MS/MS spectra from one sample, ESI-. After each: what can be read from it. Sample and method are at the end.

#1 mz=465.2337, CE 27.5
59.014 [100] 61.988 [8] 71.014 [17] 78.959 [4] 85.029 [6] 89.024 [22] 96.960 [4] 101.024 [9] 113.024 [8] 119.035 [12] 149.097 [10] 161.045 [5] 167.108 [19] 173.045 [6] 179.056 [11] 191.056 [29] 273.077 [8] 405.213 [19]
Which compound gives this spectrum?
Composition C21H37O11-; not identified further.
Peak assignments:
  59.014 C2H3O2-
  71.014 C3H3O2-
  85.029 C4H5O2-
  89.024 C3H5O3-
  101.024 C4H5O3-
  113.024 C5H5O3-
  119.035 C4H7O4-
  149.097 C10H13O-
  161.045 C6H9O5-
  167.108 C10H15O2-
  173.045 C7H9O5-
  179.056 C6H11O6-
  191.056 C7H11O6-
  405.213 C19H33O9- (C2H4O2 lost)

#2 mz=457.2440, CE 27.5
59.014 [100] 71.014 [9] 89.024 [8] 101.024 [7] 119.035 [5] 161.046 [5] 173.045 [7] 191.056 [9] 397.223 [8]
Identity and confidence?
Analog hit: a known compound | CC1=CC2C(CC1OC1OC(CO)C(O)C(O)C1O)C(C)CC(=O)C2C(C)C | [M+HCOO]- | delta +14.0157 | +CH2. So [M+HCOO]- of C22H36O7. Probably one more CH2 (methylated form or homolog); the site is not known.
Peak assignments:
  59.014 C2H3O2-
  71.014 C3H3O2-
  89.024 C3H5O3-
  101.024 C4H5O3-
  161.046 C6H9O5-
  173.045 C7H9O5-
  397.223 C21H33O7- (C2H4O2 lost)

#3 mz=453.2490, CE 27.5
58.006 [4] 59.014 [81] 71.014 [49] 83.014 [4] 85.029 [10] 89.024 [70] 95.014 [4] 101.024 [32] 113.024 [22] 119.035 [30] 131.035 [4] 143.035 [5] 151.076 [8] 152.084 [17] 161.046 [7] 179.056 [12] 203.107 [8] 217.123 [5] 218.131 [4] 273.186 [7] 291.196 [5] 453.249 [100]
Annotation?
C24H37O8-; most likely C24H38O8 as [M-H]-. No structure assigned.
Peak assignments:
  59.014 C2H3O2-
  71.014 C3H3O2-
  83.014 C4H3O2-
  85.029 C4H5O2-
  89.024 C3H5O3-
  95.014 C5H3O2-
  101.024 C4H5O3-
  113.024 C5H5O3-
  119.035 C4H7O4-
  131.035 C5H7O4-
  143.035 C6H7O4-
  151.076 C9H11O2-
  152.084 C9H12O2-•
  161.046 C6H9O5-
  179.056 C6H11O6-
  273.186 C18H25O2-
  453.249 C24H37O8- (precursor)
Structure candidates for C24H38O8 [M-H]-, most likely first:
  CC(C=CC1(O)C(C)=CC(=O)CC1(C)C)=CCCC(C)OC1OC(CO)C(O)C(O)C1O (22%)
  none of these (78%)

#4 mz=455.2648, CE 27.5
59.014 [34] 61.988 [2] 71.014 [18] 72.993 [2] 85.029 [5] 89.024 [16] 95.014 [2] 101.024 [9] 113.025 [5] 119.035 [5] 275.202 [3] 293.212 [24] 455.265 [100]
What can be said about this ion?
C24H39O8-; most likely C24H40O8 as [M-H]-. No structure assigned.
Peak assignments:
  59.014 C2H3O2-
  71.014 C3H3O2-
  72.993 C2HO3-
  85.029 C4H5O2-
  89.024 C3H5O3-
  95.014 C5H3O2-
  101.024 C4H5O3-
  113.025 C5H5O3-
  119.035 C4H7O4-
  275.202 C18H27O2-
  293.212 C18H29O3-
  455.265 C24H39O8- (precursor)

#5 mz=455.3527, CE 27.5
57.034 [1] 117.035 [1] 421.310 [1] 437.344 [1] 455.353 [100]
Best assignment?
Composition C30H47O3-; not identified further.
Peak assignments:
  57.034 C3H5O-
  117.035 C8H5O-
  437.344 C30H45O2- (H2O lost)
  455.353 C30H47O3- (precursor)

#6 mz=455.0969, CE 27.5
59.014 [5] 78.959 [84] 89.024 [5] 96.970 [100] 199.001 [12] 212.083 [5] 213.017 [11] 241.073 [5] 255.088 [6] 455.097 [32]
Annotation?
C17H21N4O9P, seen as [M-H]-. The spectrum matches flavin mononucleotide, Cc1cc2nc3c(=O)[nH]c(=O)nc-3n(CC(O)C(O)C(O)COP(=O)(O)O)c2cc1C (MSI level 2). Belongs to Nucleosides, nucleotides, and analogues > Flavin nucleotides. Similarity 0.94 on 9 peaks.
Peak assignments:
  78.959 O3P- metaphosphate
  96.970 H2O4P- dihydrogen phosphate
  199.001 C4H8O7P- (*C(O)C(O)C(O)COP(=O)(O)O)
  212.083 C12H10N3O-
  213.017 C5H10O7P- (*CC(O)C(O)C(O)COP(=O)(O)O)
  255.088 C12H15O6-
  455.097 C17H20N4O9P- (precursor)

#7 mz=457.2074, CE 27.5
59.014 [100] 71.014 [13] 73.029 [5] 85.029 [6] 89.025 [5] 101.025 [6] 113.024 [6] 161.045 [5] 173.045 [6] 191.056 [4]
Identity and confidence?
Composition C22H33O10-; not identified further.
Peak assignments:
  59.014 C2H3O2-
  71.014 C3H3O2-
  73.029 C3H5O2-
  85.029 C4H5O2-
  89.025 C3H5O3-
  101.025 C4H5O3-
  113.024 C5H5O3-
  161.045 C6H9O5-
  191.056 C7H11O6-
Structure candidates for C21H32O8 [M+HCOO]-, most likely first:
  CC(=O)OCC1OC(OC(C)C=CC2C(C)=CC(=O)CC2(C)C)C(O)C(O)C1O (43%)
  CC(=O)OC1C(OC(C)C=CC2C(C)=CC(=O)CC2(C)C)OC(CO)C(O)C1O (in silico) (3%)
  none of these (54%)

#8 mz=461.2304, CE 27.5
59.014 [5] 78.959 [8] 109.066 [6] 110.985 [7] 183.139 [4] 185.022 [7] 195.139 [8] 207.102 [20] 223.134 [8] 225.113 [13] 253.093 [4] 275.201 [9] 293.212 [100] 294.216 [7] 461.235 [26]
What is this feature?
C22H38O8P-; most likely C22H39O8P as [M-H]-. No structure assigned. Class: Glycerophospholipids.
Peak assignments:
  59.014 C2H3O2-
  78.959 O3P-
  109.066 C7H9O-
  110.985 CH4O4P-
  183.139 C11H19O2-
  185.022 C4H10O6P-
  195.139 C12H19O2-
  207.102 C12H15O3-
  223.134 C13H19O3-
  225.113 C12H17O4-
  293.212 C18H29O3-
  461.235 C22H38O8P- (precursor)
Structure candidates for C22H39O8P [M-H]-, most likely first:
  CCC=CCC1OC1CC=CCCCCCCCC(=O)OCC(O)COP(=O)(O)OC (in silico) (6%)
  CCC=CCC(O)C=CC=CCCCCCCCC(=O)OCC(O)COP(=O)(O)OC (in silico) (4%)
  CCC=CCC(O)C=CC=CCCCCCCCC(=O)OC(CO)COP(=O)(O)OC (in silico) (3%)
  none of these (87%)

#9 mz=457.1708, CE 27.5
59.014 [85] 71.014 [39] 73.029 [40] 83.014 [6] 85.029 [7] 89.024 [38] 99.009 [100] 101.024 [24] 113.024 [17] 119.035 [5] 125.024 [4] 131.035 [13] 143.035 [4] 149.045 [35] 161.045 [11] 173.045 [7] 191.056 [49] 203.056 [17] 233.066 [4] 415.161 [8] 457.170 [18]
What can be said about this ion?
C21H29O11-; most likely C21H30O11 as [M-H]-. No structure assigned. Class: Organooxygen compounds.
Peak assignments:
  59.014 C2H3O2-
  71.014 C3H3O2-
  73.029 C3H5O2-
  83.014 C4H3O2-
  85.029 C4H5O2-
  89.024 C3H5O3-
  99.009 C4H3O3-
  101.024 C4H5O3-
  113.024 C5H5O3-
  119.035 C4H7O4-
  125.024 C6H5O3-
  131.035 C5H7O4-
  143.035 C6H7O4-
  149.045 C5H9O5-
  161.045 C6H9O5-
  191.056 C7H11O6-
  203.056 C8H11O6-
  457.170 C21H29O11- (precursor)
Structure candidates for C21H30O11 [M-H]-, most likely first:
  CC(=O)OC1C(OCCc2ccccc2)OC(COC2OCC(O)(CO)C2O)C(O)C1O (in silico) (11%)
  CC(=O)OC1C(COC2OCC(O)(CO)C2O)OC(OCCc2ccccc2)C(O)C1O (in silico) (3%)
  none of these (86%)

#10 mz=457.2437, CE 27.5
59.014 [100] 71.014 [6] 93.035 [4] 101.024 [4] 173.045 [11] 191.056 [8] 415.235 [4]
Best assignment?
Level 3: related to the [M+HCOO]- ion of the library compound, CC1=CC2C(CC1OC1OC(CO)C(O)C(O)C1O)C(C)CC(=O)C2C(C)C, with +CH2 (+14.0157 Da). Formula C22H36O7, [M+HCOO]-. Most simply one more CH2 (methylated form or homolog), position undetermined. The scaffold is a hypothesis.
Peak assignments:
  59.014 C2H3O2-
  71.014 C3H3O2-
  101.024 C4H5O3-
  173.045 C7H9O5-

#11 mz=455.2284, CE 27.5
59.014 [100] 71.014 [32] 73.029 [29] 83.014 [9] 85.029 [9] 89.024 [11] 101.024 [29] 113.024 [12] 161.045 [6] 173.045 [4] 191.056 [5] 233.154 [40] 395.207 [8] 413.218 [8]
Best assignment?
C23H35O9-; most likely C23H36O9 as [M-H]-. No structure assigned.
Peak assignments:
  59.014 C2H3O2-
  71.014 C3H3O2-
  73.029 C3H5O2-
  83.014 C4H3O2-
  85.029 C4H5O2-
  89.024 C3H5O3-
  101.024 C4H5O3-
  113.024 C5H5O3-
  161.045 C6H9O5-
  173.045 C7H9O5-
  191.056 C7H11O6-
  233.154 C15H21O2-

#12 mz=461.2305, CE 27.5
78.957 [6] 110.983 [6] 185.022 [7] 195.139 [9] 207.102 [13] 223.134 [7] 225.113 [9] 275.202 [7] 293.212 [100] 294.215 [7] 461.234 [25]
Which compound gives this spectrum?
C22H38O8P-; most likely C22H39O8P as [M-H]-. No structure assigned. Class: Glycerophospholipids.
Peak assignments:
  185.022 C4H10O6P-
  195.139 C12H19O2-
  207.102 C12H15O3-
  223.134 C13H19O3-
  225.113 C12H17O4-
  275.202 C18H27O2-
  293.212 C18H29O3-
  461.234 C22H38O8P- (precursor)
Structure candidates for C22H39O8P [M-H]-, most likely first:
  CCC=CCC1OC1CC=CCCCCCCCC(=O)OCC(O)COP(=O)(O)OC (in silico) (6%)
  CCC=CCC(O)C=CC=CCCCCCCCC(=O)OCC(O)COP(=O)(O)OC (in silico) (4%)
  CCC=CCC(O)C=CC=CCCCCCCCC(=O)OC(CO)COP(=O)(O)OC (in silico) (3%)
  none of these (87%)

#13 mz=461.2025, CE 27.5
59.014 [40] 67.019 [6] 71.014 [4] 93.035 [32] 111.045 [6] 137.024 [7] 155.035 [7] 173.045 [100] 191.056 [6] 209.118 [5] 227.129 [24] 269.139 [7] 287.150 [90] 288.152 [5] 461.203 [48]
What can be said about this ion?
Composition C21H33O11-; not identified further.
Peak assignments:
  59.014 C2H3O2-
  67.019 C4H3O-
  71.014 C3H3O2-
  93.035 C6H5O-
  111.045 C6H7O2-
  137.024 C7H5O3-
  155.035 C7H7O4-
  173.045 C7H9O5-
  191.056 C7H11O6-
  209.118 C12H17O3-
  227.129 C12H19O4-
  269.139 C14H21O5-
  287.150 C14H23O6-
  461.203 C21H33O11- (precursor)

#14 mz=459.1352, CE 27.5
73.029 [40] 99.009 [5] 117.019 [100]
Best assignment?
Best ion formula, uncertain: C16H27O15-.
Peak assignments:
  73.029 C3H5O2-
  99.009 C4H3O3-
  117.019 C4H5O4-

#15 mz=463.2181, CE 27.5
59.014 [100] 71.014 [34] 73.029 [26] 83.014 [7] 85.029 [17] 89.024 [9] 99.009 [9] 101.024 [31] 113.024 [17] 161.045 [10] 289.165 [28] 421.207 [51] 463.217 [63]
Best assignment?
C21H35O11-; most likely C21H36O11 as [M-H]-. No structure assigned. Class: Fatty Acyls.
Peak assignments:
  59.014 C2H3O2-
  71.014 C3H3O2-
  73.029 C3H5O2-
  83.014 C4H3O2-
  85.029 C4H5O2-
  89.024 C3H5O3-
  99.009 C4H3O3-
  101.024 C4H5O3-
  113.024 C5H5O3-
  161.045 C6H9O5-
  289.165 C14H25O6-
  463.217 C21H35O11- (precursor)

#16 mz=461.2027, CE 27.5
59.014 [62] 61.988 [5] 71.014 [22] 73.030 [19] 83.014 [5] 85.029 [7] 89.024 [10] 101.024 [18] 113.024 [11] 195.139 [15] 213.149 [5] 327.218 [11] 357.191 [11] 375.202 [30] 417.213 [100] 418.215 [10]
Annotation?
C21H33O11-; most likely C21H34O11 as [M-H]-. No structure assigned.
Peak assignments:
  59.014 C2H3O2-
  71.014 C3H3O2-
  73.030 C3H5O2-
  83.014 C4H3O2-
  85.029 C4H5O2-
  89.024 C3H5O3-
  101.024 C4H5O3-
  113.024 C5H5O3-
  195.139 C12H19O2-
  327.218 C18H31O5-
  417.213 C20H33O9- (CO2 lost)

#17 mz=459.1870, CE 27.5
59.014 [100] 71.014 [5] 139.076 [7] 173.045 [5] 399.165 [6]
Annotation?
Composition C21H31O11-; not identified further.
Peak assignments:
  59.014 C2H3O2-
  71.014 C3H3O2-
  139.076 C8H11O2-
  173.045 C7H9O5-

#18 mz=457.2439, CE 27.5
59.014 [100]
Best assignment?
C23H37O9-; most likely C23H38O9 as [M-H]-. No structure assigned.
Peak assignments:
  59.014 C2H3O2-

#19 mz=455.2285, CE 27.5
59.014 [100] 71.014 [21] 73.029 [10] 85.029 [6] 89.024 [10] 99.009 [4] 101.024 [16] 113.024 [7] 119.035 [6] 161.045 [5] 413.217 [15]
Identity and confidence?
C23H35O9-; most likely C23H36O9 as [M-H]-. No structure assigned.
Peak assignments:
  59.014 C2H3O2-
  71.014 C3H3O2-
  73.029 C3H5O2-
  85.029 C4H5O2-
  89.024 C3H5O3-
  99.009 C4H3O3-
  101.024 C4H5O3-
  113.024 C5H5O3-
  119.035 C4H7O4-
  161.045 C6H9O5-

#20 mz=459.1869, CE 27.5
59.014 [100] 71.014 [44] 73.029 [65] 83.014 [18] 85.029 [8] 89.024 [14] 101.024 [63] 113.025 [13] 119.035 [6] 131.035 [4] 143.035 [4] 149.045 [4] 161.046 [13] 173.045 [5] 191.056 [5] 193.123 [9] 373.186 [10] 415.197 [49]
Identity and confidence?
C21H31O11-; most likely C21H32O11 as [M-H]-. No structure assigned.
Peak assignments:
  59.014 C2H3O2-
  71.014 C3H3O2-
  73.029 C3H5O2-
  83.014 C4H3O2-
  85.029 C4H5O2-
  89.024 C3H5O3-
  101.024 C4H5O3-
  113.025 C5H5O3-
  119.035 C4H7O4-
  131.035 C5H7O4-
  143.035 C6H7O4-
  149.045 C5H9O5-
  161.046 C6H9O5-
  173.045 C7H9O5-
  191.056 C7H11O6-
  193.123 C12H17O2-
  415.197 C20H31O9- (CO2 lost)

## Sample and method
Species named by the depositors: Calystegia hederacea
MS platform: Q Exactive
Project: Reference metabolome of Calystegia hederacea, several tissues, redundant spectra removed
